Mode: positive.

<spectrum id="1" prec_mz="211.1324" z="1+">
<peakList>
<p mz="107.085" intensity="80" ion="C8H11+"/>
<p mz="109.065" intensity="69" ion="C7H9O+"/>
<p mz="109.101" intensity="84" ion="C8H13+"/>
<p mz="111.080" intensity="44" ion="C7H11O+"/>
<p mz="113.060" intensity="62" ion="C6H9O2+ (loss of C6H10O)"/>
<p mz="115.075" intensity="71" ion="C6H11O2+ (loss of C6H8O)"/>
<p mz="119.085" intensity="80" ion="C9H11+ (loss of C3H8O3)"/>
<p mz="121.101" intensity="48" ion="C9H13+ (loss of C3H6O3)"/>
<p mz="123.080" intensity="151" ion="C8H11O+ (loss of C4H8O2)"/>
<p mz="123.117" intensity="95" ion="C9H15+ (loss of C3H4O3)"/>
<p mz="125.096" intensity="48" ion="C8H13O+ (loss of C4H6O2)"/>
<p mz="133.101" intensity="49" ion="C10H13+ (loss of C2H6O3)"/>
<p mz="137.096" intensity="295" ion="C9H13O+ (loss of C3H6O2)"/>
<p mz="147.117" intensity="325" ion="C11H15+ (loss of CH2O2 + H2O)"/>
<p mz="149.132" intensity="46" ion="C11H17+ (loss of CH2O3)"/>
<p mz="151.112" intensity="999" ion="C10H15O+ (loss of C2H4O2)"/>
<p mz="153.091" intensity="159" ion="C9H13O2+ (loss of C3H6O)"/>
<p mz="165.127" intensity="220" ion="C11H17O+ (loss of CH2O2)"/>
<p mz="169.123" intensity="69" ion="C10H17O2+ (loss of C2H2O)"/>
<p mz="175.111" intensity="152" ion="C12H15O+ (loss of 2 H2O)"/>
<p mz="193.122" intensity="541" ion="C12H17O2+ (loss of H2O)"/>
<p mz="211.133" intensity="733" ion="precursor"/>
</peakList>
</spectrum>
The ion is C12H19O3+. Confidence 1.00. Eluted at 5.4 min.

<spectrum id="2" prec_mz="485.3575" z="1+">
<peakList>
<p mz="102.091" intensity="231" ion="C5H12NO+"/>
<p mz="123.117" intensity="10" ion="C9H15+"/>
<p mz="128.107" intensity="11" ion="C7H14NO+"/>
<p mz="181.083" intensity="9"/>
<p mz="184.169" intensity="33" ion="C11H22NO+"/>
<p mz="195.099" intensity="12"/>
<p mz="253.141" intensity="11"/>
<p mz="293.172" intensity="10" ion="C12H25N2O6+"/>
<p mz="302.196" intensity="106" ion="C15H28NO5+"/>
<p mz="353.192" intensity="15"/>
<p mz="411.235" intensity="16"/>
<p mz="485.357" intensity="999" ion="precursor"/>
</peakList>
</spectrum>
C26H49N2O6+; most likely C26H48N2O6 as [M+H]+. No structure assigned. Confidence 0.95. Eluted at 5.5 min.
Candidates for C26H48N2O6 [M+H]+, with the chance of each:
CC1(C)CC(OC(=O)CCC(=O)OC2CC(C)(C)N(CCO)C(C)(C)C2)CC(C)(C)N1CCO: 0.49
CCON1C(C)(C)CC(OC(=O)CCC(=O)OC2CC(C)(C)N(OCC)C(C)(C)C2)CC1(C)C: 0.08
none of these: 0.43

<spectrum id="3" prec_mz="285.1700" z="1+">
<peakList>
<p mz="114.091" intensity="84"/>
<p mz="121.101" intensity="62" ion="C9H13+"/>
<p mz="125.000" intensity="98"/>
<p mz="137.059" intensity="80" ion="C8H9O2+"/>
<p mz="151.075" intensity="96" ion="C9H11O2+"/>
<p mz="151.148" intensity="160" ion="C11H19+"/>
<p mz="160.976" intensity="158"/>
<p mz="165.091" intensity="107" ion="C10H13O2+"/>
<p mz="175.148" intensity="74" ion="C13H19+"/>
<p mz="183.065" intensity="240" ion="C9H11O4+"/>
<p mz="203.143" intensity="75" ion="C14H19O+ (loss of CH6O4)"/>
<p mz="207.138" intensity="81" ion="C13H19O2+ (loss of C2H6O3)"/>
<p mz="211.096" intensity="89" ion="C11H15O4+ (loss of C4H10O)"/>
<p mz="211.169" intensity="80" ion="C13H23O2+ (loss of C2H2O3)"/>
<p mz="221.153" intensity="140" ion="C14H21O2+ (loss of CH2O2 + H2O)"/>
<p mz="222.968" intensity="213"/>
<p mz="223.168" intensity="73" ion="C14H23O2+ (loss of CH2O3)"/>
<p mz="227.175" intensity="193"/>
<p mz="239.164" intensity="824" ion="C14H23O3+ (loss of CH2O2)"/>
<p mz="249.148" intensity="175" ion="C15H21O3+ (loss of 2 H2O)"/>
<p mz="267.158" intensity="530" ion="C15H23O4+ (loss of H2O)"/>
<p mz="285.168" intensity="999" ion="precursor"/>
</peakList>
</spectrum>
C15H25O5+; most likely C15H24O5 as [M+H]+. No structure assigned. Confidence 0.91. Eluted at 5.5 min.

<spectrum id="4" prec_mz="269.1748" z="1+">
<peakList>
<p mz="95.085" intensity="287" ion="C7H11+"/>
<p mz="107.085" intensity="177" ion="C8H11+"/>
<p mz="109.101" intensity="405" ion="C8H13+"/>
<p mz="113.060" intensity="204" ion="C6H9O2+"/>
<p mz="121.101" intensity="162" ion="C9H13+"/>
<p mz="123.080" intensity="537" ion="C8H11O+"/>
<p mz="123.117" intensity="684" ion="C9H15+"/>
<p mz="137.096" intensity="312" ion="C9H13O+"/>
<p mz="138.127" intensity="443"/>
<p mz="139.075" intensity="196" ion="C8H11O2+"/>
<p mz="140.107" intensity="558"/>
<p mz="141.110" intensity="474"/>
<p mz="153.091" intensity="219" ion="C9H13O2+"/>
<p mz="163.148" intensity="288" ion="C12H19+"/>
<p mz="165.163" intensity="287" ion="C12H21+"/>
<p mz="180.101" intensity="304"/>
<p mz="205.158" intensity="214" ion="C14H21O+ (loss of CH2O2 + H2O)"/>
<p mz="209.153" intensity="999" ion="C13H21O2+ (loss of C2H4O2)"/>
<p mz="223.168" intensity="360" ion="C14H23O2+ (loss of CH2O2)"/>
<p mz="233.153" intensity="490" ion="C15H21O2+ (loss of 2 H2O)"/>
<p mz="251.163" intensity="605" ion="C15H23O3+ (loss of H2O)"/>
<p mz="254.194" intensity="506"/>
</peakList>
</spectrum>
The ion is C15H25O4+. Confidence 0.99. Eluted at 6.0 min.

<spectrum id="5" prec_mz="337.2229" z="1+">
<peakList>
<p mz="252.133" intensity="72" ion="C12H18N3O3+ (loss of C5H11N)"/>
<p mz="253.137" intensity="216"/>
<p mz="292.202" intensity="999" ion="C16H26N3O2+ (loss of CH3NO)"/>
<p mz="319.186" intensity="54"/>
<p mz="320.196" intensity="333" ion="C17H26N3O3+ (loss of NH3)"/>
</peakList>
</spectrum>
Formula C17H28N4O3 ([M+H]+), rings plus double bonds: 6. No structure assigned. Eluted at 6.1 min.

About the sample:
Source: Homo sapiens
MS platform: LTQ Orbitrap Velos
Run details: material: primary human airway epithelial cells; treatment: mock infection; time: 12 h; method: lipidomics LC-MS/MS positive mode, HSS T3 column, LTQ Orbitrap Velos
Project: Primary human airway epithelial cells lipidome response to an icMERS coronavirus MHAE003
